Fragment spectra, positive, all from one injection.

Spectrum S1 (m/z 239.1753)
**++++, above 60% of base peak** 112.1124 [C7H14N+]
**+++, 25-60%** 100.1125 [C6H14N+]
**++, 5-25%** 58.0658 [C3H8N+] 239.1753 [C13H23N2O2+ precursor] 221.1649 [C13H21N2O+ (loss of H2O)]
**+, below 5%** 55.0549 83.0861 210.1489
Annotation: Composition C13H23N2O2+; not identified further. RT = 215 s

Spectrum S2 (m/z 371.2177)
**++++, above 60% of base peak** 226.1437 [C12H20NO3+]
**+++, 25-60%** 126.0915 [C7H12NO+] 74.0971 [C4H12N+]
**++, 5-25%** 100.1126 [C6H14N+] 353.2081 [C18H29N2O5+ (loss of H2O)] 156.0654 [C7H10NO3+] 243.1701 [C12H23N2O3+] 101.0602 [C5H9O2+] 144.0658 [C6H10NO3+] 83.0860 [C6H11+]
Annotation: Likely formula C18H30N2O6 ([M+H]+, ion C18H31N2O6+). RT = 219 s

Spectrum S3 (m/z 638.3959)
**++++, above 60% of base peak** 89.0602 [C4H9O2+]
**+++, 25-60%** 133.0860 [C6H13O3+]
**++, 5-25%** 177.1118 [C8H17O4+] 87.0446 [C4H7O2+] 101.0601 [C5H9O2+] 145.0855 [C7H13O3+]
**+, below 5%** 74.0968 57.0342 99.0443 131.0701
Annotation: Likely formula C27H56O15 ([M+NH4]+, ion C27H60NO15+). Likely class: Glycerolipids. RT = 220 s.
Chance of each structure for C27H56O15 [M+NH4]+: 11% OCCOCCOCCOCCOCCOCCOCCOCCOCCOCCOCCOCOCCOCCO | 10% OCCOCCOCCOCCOCCOCCOCC(O)COCCOCCOCCOCCOCCOCCO (in silico) | 79% something else

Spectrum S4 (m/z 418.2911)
**++++, above 60% of base peak** 74.0971 [C4H12N+] 114.0917 [C6H12NO+] 210.1489 [C12H20NO2+]
**+++, 25-60%** 337.2122 [C18H29N2O4+ (loss of C2H11NO2)] 355.2229 [C18H31N2O5+ (loss of C2H9NO)]
**++, 5-25%** 182.1540 [C11H20NO+] 373.2332 [C18H33N2O6+ (loss of C2H7N)] 228.1596 [C12H22NO3+] 100.1123 [C6H14N+] 242.1374
Annotation: Composition C20H40N3O6+; not identified further. Another ion of the same compound would help confirm this. RT = 232 s

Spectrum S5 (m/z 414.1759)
**++++, above 60% of base peak** 74.0970
**++, 5-25%** 57.0706 [C4H9+] 218.0951
**+, below 5%** 333.1333 [C18H21O6+ (loss of CH7NO3)] 361.1271 287.1270 379.1384 315.1237 218.0682 305.1390
Annotation: Composition C19H28NO9+; not identified further. RT = 234 s

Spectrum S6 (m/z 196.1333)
**++++, above 60% of base peak** 168.1383 [C10H18NO+ (loss of CO)]
**+++, 25-60%** 69.0705 [C5H9+]
**++, 5-25%** 86.0969 196.1332 [C11H18NO2+ precursor] 111.0443 [C6H7O2+ (loss of C5H11N)] 112.0759 [C6H10NO+ (loss of C5H8O)] 70.0658 [C4H8N+] 100.0761 [C5H10NO+ (loss of C6H8O)] 128.0707 [C6H10NO2+ (loss of C5H8)] 83.0497
Annotation: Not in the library, but it fragments like N-Vinylcaprolactam (C=CN1CCCCCC1=O) offset by +56.0262 = +C3H4O. Likely C11H17NO2, observed as [M+H]+. The formula is firmer than the structure. RT = 236 s

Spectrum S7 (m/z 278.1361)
**++++, above 60% of base peak** 278.1371 [C13H21NNaO4+ precursor] 74.0970 [C4H12N+]
**+++, 25-60%** 217.9818
**++, 5-25%** 91.0545 [C7H7+] 232.1001 260.0939 124.0758 [C7H10NO+] 260.1258 [C13H19NNaO3+ (loss of H2O)] 119.0855 [C9H11+] 232.1352
Annotation: Composition C13H21NNaO4+; not identified further. Another ion of the same compound would help confirm this. RT = 239 s

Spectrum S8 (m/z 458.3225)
**++++, above 60% of base peak** 210.1489 [C12H20NO2+] 74.0971 [C4H12N+]
**+++, 25-60%** 214.1437 [C11H20NO3+] 86.0970 [C5H12N+] 182.1540 [C11H20NO+] 100.1125 [C6H14N+] 440.3125 [C23H42N3O5+ (loss of H2O)] 196.1334 [C11H18NO2+]
**++, 5-25%** 128.0708 [C6H10NO2+] 228.1596 [C12H22NO3+]
Annotation: Likely formula C23H43N3O6 ([M+H]+, ion C23H44N3O6+). RT = 240 s

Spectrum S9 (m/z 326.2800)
**++++, above 60% of base peak** 100.1125 [C6H14N+] 326.2801 [C18H36N3O2+ precursor]
**+++, 25-60%** 210.1488 [C12H20NO2+] 182.1540 [C11H20NO+]
**++, 5-25%** 209.1648 [C12H21N2O+] 227.1752 [C12H23N2O2+ (loss of C6H13N)] 83.0861 [C6H11+] 128.0707 [C6H10NO2+] 111.0444 [C6H7O2+] 55.0550 [C4H7+]
Annotation: Composition C18H36N3O2+; not identified further. RT = 245 s

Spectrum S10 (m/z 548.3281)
**++++, above 60% of base peak** 74.0970 117.0549 [C5H9O3+] 89.0602 [C4H9O2+]
**+++, 25-60%** 59.0500 [C3H7O+]
**++, 5-25%** 219.7636 133.0861 [C6H13O3+] 57.0705 [C4H9+] 152.0334 83.0496 [C5H7O+] 511.9296
Annotation: Composition C23H50NO13+; not identified further. RT = 254 s

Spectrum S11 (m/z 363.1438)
**++++, above 60% of base peak** 89.0602 [C4H9O2+]
**+++, 25-60%** 363.1431 [C19H23O7+ precursor] 73.0289 [C3H5O2+] 133.0857 [C6H13O3+] 299.1270 271.1327 [C17H19O3+ (loss of C2H4O4)]
**++, 5-25%** 257.1176 [C16H17O3+] 317.1385 [C18H21O5+ (loss of CH2O2)] 345.1334 [C19H21O6+ (loss of H2O)] 211.1117 [C15H15O+]
Annotation: Likely formula C19H22O7 ([M+H]+, ion C19H23O7+). RT = 257 s.
Chance of each structure for C19H22O7 [M+H]+: 12% Nagilactone C, CC(C)c1oc(=O)cc2c1C(O)C1OC(=O)C3(C)C(O)C4OC4C2(C)C13 | 88% something else

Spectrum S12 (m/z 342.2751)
**++++, above 60% of base peak** 198.1489 [C11H20NO2+] 170.1540 [C10H20NO+] 128.1072 [C7H14NO+]
**+++, 25-60%** 83.0861 [C6H11+] 74.0970 [C4H12N+] 255.1704 [C13H23N2O3+ (loss of C5H13N)]
**++, 5-25%** 88.1126 [C5H14N+] 145.1333 [C7H17N2O+] 227.1757 [C12H23N2O2+] 314.2801 [C17H36N3O2+ (loss of CO)]
Annotation: Likely formula C18H35N3O3 ([M+H]+, ion C18H36N3O3+). RT = 321 s

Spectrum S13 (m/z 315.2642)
**++++, above 60% of base peak** 198.1489 [C11H20NO2+] 170.1539 [C10H20NO+]
**+++, 25-60%** 210.1491 228.1596 [C12H22NO3+ (loss of C5H13N)] 182.1540 [C11H20NO+]
**++, 5-25%** 88.1126 [C5H14N+] 83.0861 [C6H11+] 100.1124 [C6H14N+] 315.2642 [C17H35N2O3+ precursor] 200.1643 [C11H22NO2+]
Annotation: Likely formula C17H34N2O3 ([M+H]+, ion C17H35N2O3+). RT = 326 s.
Chance of each structure for C17H34N2O3 [M+H]+: 17% CCCCCNC(=O)CCCCC(=O)NCCCCCCO (in silico) | 83% something else

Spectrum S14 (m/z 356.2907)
**++++, above 60% of base peak** 198.1489 [C11H20NO2+] 142.1227 [C8H16NO+] 170.1539 [C10H20NO+]
**+++, 25-60%** 100.1125 [C6H14N+] 269.1859 [C14H25N2O3+ (loss of C5H13N)]
**++, 5-25%** 159.1491 [C8H19N2O+] 74.0970 [C4H12N+] 210.1491 [C12H20NO2+] 72.0450 [C3H6NO+] 356.2926 [C19H38N3O3+ precursor]
Annotation: Composition C19H38N3O3+; not identified further. RT = 327 s

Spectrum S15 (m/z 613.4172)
**++++, above 60% of base peak** 210.1490 [C12H20NO2+]
**+++, 25-60%** 182.1542 [C11H20NO+] 100.1125 [C6H14N+]
**++, 5-25%** 337.2124 [C18H29N2O4+] 128.0705 [C6H10NO2+] 228.1599 [C12H22NO3+] 209.1647 [C12H21N2O+] 111.0443 [C6H7O2+] 242.1750 [C13H24NO3+] 369.2371
Annotation: Likely formula C31H56N4O8 ([M+H]+, ion C31H57N4O8+). RT = 328 s

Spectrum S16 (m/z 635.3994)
**++++, above 60% of base peak** 635.3989 [C31H56N4NaO8+ precursor]
**++, 5-25%** 218.1277 [C10H17N3NaO+] 507.3523 [C25H48N4NaO5+] 74.0970 [C4H12N+] 303.3304
**+, below 5%** 627.3595 153.8591 482.5332 87.0740 214.9519
Annotation: Likely formula C31H56N4O8 ([M+Na]+, ion C31H56N4NaO8+). Another ion of the same compound would help confirm this. RT = 328 s

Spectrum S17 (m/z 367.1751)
**++++, above 60% of base peak** 59.0499 [C3H7O+]
**+++, 25-60%** 74.0972
**++, 5-25%** 109.0653 [C7H9O+] 117.0910 [C6H13O2+] 173.0959 [C12H13O+] 229.1215 159.1166 [C12H15+] 303.1585 285.1484 [C18H21O3+ (loss of CH6O4)] 57.0341 [C3H5O+]
Annotation: Likely formula C19H26O7 ([M+H]+, ion C19H27O7+). RT = 333 s

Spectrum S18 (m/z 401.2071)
**++++, above 60% of base peak** 135.0806 [C9H11O+]
**+++, 25-60%** 127.0867 [C6H11N2O+] 173.0923 [C7H13N2O3+] 74.0970 [C4H12N+] 338.1744 84.0813 [C5H10N+]
**++, 5-25%** 401.2044 [C22H29N2O5+ precursor] 128.0706 [C6H10NO2+] 204.1024 [C12H14NO2+]
**+, below 5%** 75.1004
Annotation: Likely formula C22H28N2O5 ([M+H]+, ion C22H29N2O5+). RT = 336 s.
Chance of each structure for C22H28N2O5 [M+H]+: 21% CC(C)(c1ccc(O)cc1)c1ccc(OC(=O)NCCCCC(N)C(=O)O)cc1 (in silico) | 79% something else

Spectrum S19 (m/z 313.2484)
**++++, above 60% of base peak** 198.1488 [C11H20NO2+]
**+++, 25-60%** 170.1539 [C10H20NO+] 226.1437 [C12H20NO3+ (loss of C5H13N)]
**++, 5-25%** 98.0968 [C6H12N+] 116.1072 [C6H14NO+] 81.0704 [C6H9+] 88.1125 [C5H14N+] 99.0809 [C6H11O+] 71.0862 [C5H11+] 217.9040
Annotation: Likely formula C17H32N2O3 ([M+H]+, ion C17H33N2O3+). RT = 341 s.
Chance of each structure for C17H32N2O3 [M+H]+: 11% CCCCCNC(=O)CCCCC(=O)NCCCCCC=O (in silico) | 89% something else

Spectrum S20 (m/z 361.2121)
**++++, above 60% of base peak** 146.0601 [C9H8NO+] 216.1384 [C14H18NO+]
**++, 5-25%** 233.1651 [C14H21N2O+] 343.2002 315.1589 [C19H23O4+ (loss of CH6N2)] 297.1487 [C19H21O3+ (loss of CH8N2O)] 255.1378 [C17H19O2+] 134.0602 [C8H8NO+]
**+, below 5%** 343.1540 74.0971 [C4H12N+]
Annotation: Likely formula C20H28N2O4 ([M+H]+, ion C20H29N2O4+). RT = 342 s

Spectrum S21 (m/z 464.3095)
**++++, above 60% of base peak** 464.3092 [C23H43N3NaO5+ precursor]
**++, 5-25%** 336.2620 [C17H35N3NaO2+] 74.0971 [C4H12N+]
**+, below 5%** 377.2060 [C18H30N2NaO5+ (loss of C5H13N)] 57.0705 [C4H9+] 116.0727 267.1665 446.2928
Annotation: Likely formula C23H43N3O5 ([M+Na]+, ion C23H43N3NaO5+). Another ion of the same compound would help confirm this. RT = 347 s

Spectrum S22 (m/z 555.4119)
**++++, above 60% of base peak** 114.0916 [C6H12NO+]
**+++, 25-60%** 198.1490 [C11H20NO2+] 210.1489 [C12H20NO2+] 170.1539 [C10H20NO+] 358.2701 [C18H36N3O4+]
**++, 5-25%** 100.1125 [C6H14N+] 74.0971 [C4H12N+] 209.1653 [C12H21N2O+] 314.2804 [C17H36N3O2+] 182.1540 [C11H20NO+]
Annotation: Likely formula C29H54N4O6 ([M+H]+, ion C29H55N4O6+). RT = 362 s

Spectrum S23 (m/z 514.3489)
**++++, above 60% of base peak** 210.1489 [C12H20NO2+]
**+++, 25-60%** 114.0916 [C6H12NO+] 182.1541 [C11H20NO+] 100.1125 [C6H14N+] 96.0812 [C6H10N+] 129.0912 [C7H13O2+] 224.1282 [C12H18NO3+] 74.0971 [C4H12N+]
**++, 5-25%** 256.1541 [C13H22NO4+] 228.1593 [C12H22NO3+]
Annotation: Likely formula C26H47N3O7 ([M+H]+, ion C26H48N3O7+). RT = 364 s.
Chance of each structure for C26H47N3O7 [M+H]+: 46% COC(=O)CCCCCNC(=O)CCCCCNC(=O)CCCCCNC(=O)CCCCC(=O)OC | 54% something else

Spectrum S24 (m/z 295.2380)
**++++, above 60% of base peak** 168.1747 [C11H22N+]
**+++, 25-60%** 100.1124 [C6H14N+] 295.2384 [C17H31N2O2+ precursor]
**++, 5-25%** 83.0860 [C6H11+] 69.0706 [C5H9+]
**+, below 5%** 98.0968 [C6H12N+] 55.0550 [C4H7+] 227.1746 166.1594 133.1013
Annotation: Composition C17H31N2O2+; not identified further. RT = 364 s

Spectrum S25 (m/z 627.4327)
**++++, above 60% of base peak** 210.1490 [C12H20NO2+]
**+++, 25-60%** 182.1540 [C11H20NO+] 100.1124 [C6H14N+]
**++, 5-25%** 74.0971 [C4H12N+] 242.1751 [C13H24NO3+] 337.2118 259.2025 [C13H27N2O3+] 228.1603 [C12H22NO3+] 209.1649 [C12H21N2O+] 369.2390 [C19H33N2O5+]
Annotation: Likely formula C32H58N4O8 ([M+H]+, ion C32H59N4O8+). RT = 371 s

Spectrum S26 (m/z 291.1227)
**++++, above 60% of base peak** 121.0285 [C7H5O2+]
**++, 5-25%** 123.0440 [C7H7O2+] 135.0803 [C9H11O+] 217.0860 [C13H13O3+ (loss of C3H6O2)] 245.1172 [C15H17O3+ (loss of CH2O2)] 213.0911 [C14H13O2+ (loss of C2H6O3)] 189.0911 [C12H13O2+] 231.1008 171.0808 [C12H11O+] 185.0960 [C13H13O+]
Annotation: Likely formula C16H18O5 ([M+H]+, ion C16H19O5+). RT = 373 s

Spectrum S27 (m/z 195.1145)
**++++, above 60% of base peak** 195.1153 [C8H20O3P+ precursor]
**++, 5-25%** 125.0365 [C3H10O3P+ (loss of C5H10)] 139.0520 [C4H12O3P+ (loss of C4H8)] 69.0705 [C5H9+] 107.0856 [C8H11+ (loss of H9O3P)] 153.0672 [C5H14O3P+ (loss of C3H6)] 135.0808 149.0962
**+, below 5%** 135.1171 93.0704 [C7H9+]
Annotation: Likely formula C8H19O3P ([M+H]+, ion C8H20O3P+). RT = 379 s.
Chance of each structure for C8H19O3P [M+H]+: 27% Octylphosphonic acid, CCCCCCCCP(=O)(O)O | 73% something else

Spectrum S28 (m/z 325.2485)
**++++, above 60% of base peak** 198.1488 [C11H20NO2+] 170.1539 [C10H20NO+]
**+++, 25-60%** 238.1436 [C13H20NO3+ (loss of C5H13N)] 210.1488 [C12H20NO2+]
**++, 5-25%** 128.1071 [C7H14NO+] 111.0807 [C7H11O+] 88.1126 [C5H14N+] 110.0967 [C7H12N+] 67.0549 [C5H7+] 325.2484 [C18H33N2O3+ precursor]
Annotation: Composition C18H33N2O3+; not identified further. RT = 390 s

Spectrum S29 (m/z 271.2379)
**++++, above 60% of base peak** 184.1335 [C10H18NO2+ (loss of C5H13N)] 170.1540 [C10H20NO+] 156.1381 [C9H18NO+] 198.1487 [C11H20NO2+ (loss of C4H11N)]
**++, 5-25%** 183.1165 88.1123 [C5H14N+] 211.1111 74.0970 [C4H12N+] 225.1266 171.1159
Annotation: Likely formula C15H30N2O2 ([M+H]+, ion C15H31N2O2+). RT = 398 s.
Chance of each structure for C15H30N2O2 [M+H]+: 15% CCCCCNC(=O)CCCCC(=O)NCCCC (in silico) | 85% something else

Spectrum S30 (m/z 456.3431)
**++++, above 60% of base peak** 198.1487 [C11H20NO2+] 210.1487 [C12H20NO2+] 170.1538 [C10H20NO+]
**+++, 25-60%** 182.1540 [C11H20NO+] 100.1125 [C6H14N+] 74.0970 [C4H12N+]
**++, 5-25%** 259.2017 [C13H27N2O3+] 242.1748 [C13H24NO3+] 88.1126 [C5H14N+] 209.1646 [C12H21N2O+]
Annotation: Likely formula C24H45N3O5 ([M+H]+, ion C24H46N3O5+). RT = 401 s

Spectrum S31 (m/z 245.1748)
**++++, above 60% of base peak** 57.0706 [C4H9+]
**+++, 25-60%** 245.1755 [C13H25O4+ precursor] 83.0497 [C5H7O+] 127.1120 [C8H15O+] 71.0498 [C4H7O+] 227.1832
**++, 5-25%** 101.0601 [C5H9O2+] 109.1015 [C8H13+] 181.1781 67.0549 [C5H7+]
Annotation: Composition C13H25O4+; not identified further. RT = 406 s

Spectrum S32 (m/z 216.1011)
**++++, above 60% of base peak** 174.0542 [C5H9ClN5+ (loss of C3H6)] 216.1010 [C8H15ClN5+ precursor]
**+++, 25-60%** 151.9384
**++, 5-25%** 133.9275 96.0560 [C4H6N3+] 104.0013 132.0323 [C4H7ClN3+ (loss of C4H8N2)] 79.0062
**+, below 5%** 169.9494 146.0504
Annotation: Composition C8H15ClN5+; not identified further. May be an in-source fragment. RT = 408 s

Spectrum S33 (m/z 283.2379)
**++++, above 60% of base peak** 170.1539 [C10H20NO+] 198.1489 [C11H20NO2+ (loss of C5H11N)] 196.1333 [C11H18NO2+ (loss of C5H13N)] 168.1383 [C10H18NO+]
**++, 5-25%** 88.1126 [C5H14N+] 86.0969 [C5H12N+] 70.0657 [C4H8N+] 71.0860 [C5H11+] 69.0706 [C5H9+] 111.0443 [C6H7O2+]
Annotation: Composition C16H31N2O2+; not identified further. RT = 415 s

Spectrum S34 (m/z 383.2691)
**++++, above 60% of base peak** 192.1382 [C12H18NO+]
**+++, 25-60%** 119.0495 [C8H7O+]
**++, 5-25%** 74.0970 [C4H12N+] 81.0702 [C6H9+] 95.0857 [C7H11+] 337.1796 109.0650 [C7H9O+] 161.0968 [C11H13O+] 121.1021 [C9H13+]
**+, below 5%** 123.1164 [C9H15+]
Annotation: Composition C24H35N2O2+; not identified further. RT = 421 s

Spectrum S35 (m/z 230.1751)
**++++, above 60% of base peak** 130.1227 [C7H16NO+ (*N1CCCCC1CCO)]
**++, 5-25%** 218.1213 62.0607 [C2H8NO+] 57.0705 [C4H9+ (*C(C)CC)] 170.1542 [C10H20NO+ (loss of C2H4O2)] 212.2374 156.1021 [C8H14NO2+ (*C(=O)N1CCCCC1CCO)] 71.0861 [C5H11+] 198.1490 [C11H20NO2+ (loss of CH4O)]
**+, below 5%** 88.1127 [C5H14N+]
Annotation: C12H23NO3, seen as [M+H]+; assigned to Icaridin, CCC(C)OC(=O)N1CCCCC1CCO. RT = 423 s.
Chance of each structure for C12H23NO3 [M+H]+: 97% Icaridin, CCC(C)OC(=O)N1CCCCC1CCO | 3% something else

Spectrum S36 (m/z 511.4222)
**++++, above 60% of base peak** 198.1489 [C11H20NO2+] 170.1540 [C10H20NO+] 74.0971 [C4H12N+]
**+++, 25-60%** 314.2798 210.1486 [C12H20NO2+] 217.1900
**++, 5-25%** 100.1123 [C6H14N+] 297.2534 424.3155 209.1654 [C12H21N2O+]
Annotation: Likely formula C28H54N4O4 ([M+H]+, ion C28H55N4O4+). RT = 448 s.
Chance of each structure for C28H54N4O4 [M+H]+: 17% CCCCCNC(=O)CCCCC(=O)NCCCCCCNC(=O)CCCCC(=O)NCCCCC (in silico) | 83% something else

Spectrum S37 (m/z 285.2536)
**++++, above 60% of base peak** 198.1488 [C11H20NO2+ (loss of C5H13N)] 170.1539 [C10H20NO+]
**++, 5-25%** 88.1126 [C5H14N+] 71.0862 [C5H11+] 85.0653 [C5H9O+] 285.2537 [C16H33N2O2+ precursor] 197.1649 [C11H21N2O+ (loss of C5H12O)]
**+, below 5%** 152.1433 110.0604 111.0443
Annotation: Composition C16H33N2O2+; not identified further. Likely class: Fatty Acyls. RT = 450 s

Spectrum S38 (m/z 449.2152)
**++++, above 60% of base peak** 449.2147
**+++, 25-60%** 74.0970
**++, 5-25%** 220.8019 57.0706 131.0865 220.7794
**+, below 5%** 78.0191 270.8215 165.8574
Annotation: No annotation. RT = 461 s

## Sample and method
Source given for the study: environmental samples
MS platform: Q Exactive
Material: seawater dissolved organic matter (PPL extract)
Method: LC-MS/MS positive mode, Q Exactive
Setting: shipboard incubation experiment
Project: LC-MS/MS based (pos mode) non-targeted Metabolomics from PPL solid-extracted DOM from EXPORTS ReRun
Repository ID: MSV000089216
